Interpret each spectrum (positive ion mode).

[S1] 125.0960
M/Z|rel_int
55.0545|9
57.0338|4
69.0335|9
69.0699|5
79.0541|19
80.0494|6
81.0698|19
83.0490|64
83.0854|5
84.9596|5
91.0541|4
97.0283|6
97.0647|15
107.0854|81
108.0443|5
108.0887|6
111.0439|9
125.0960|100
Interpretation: The ion is C8H13O+. Likely class: Organooxygen compounds. Possibly formed in the source. (p = 1.00). It comes off at 2.6 min.

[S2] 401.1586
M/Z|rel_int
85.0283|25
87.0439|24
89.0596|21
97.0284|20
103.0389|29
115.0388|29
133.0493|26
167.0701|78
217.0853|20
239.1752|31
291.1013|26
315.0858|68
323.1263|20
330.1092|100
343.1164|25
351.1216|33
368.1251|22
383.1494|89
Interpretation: The ion is C22H25O7+. (p = 0.99). It comes off at 2.6 min.

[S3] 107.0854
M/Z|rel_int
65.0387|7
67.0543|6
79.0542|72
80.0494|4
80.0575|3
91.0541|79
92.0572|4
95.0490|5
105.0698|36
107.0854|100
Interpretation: The ion is C8H11+. (p = 1.00). It comes off at 2.7 min.

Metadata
Source given for the study: built environment
MS platform: Q Exactive
Method: C18 positive ESI Q Exactive Plus
Extract: 50% ethanol
Project: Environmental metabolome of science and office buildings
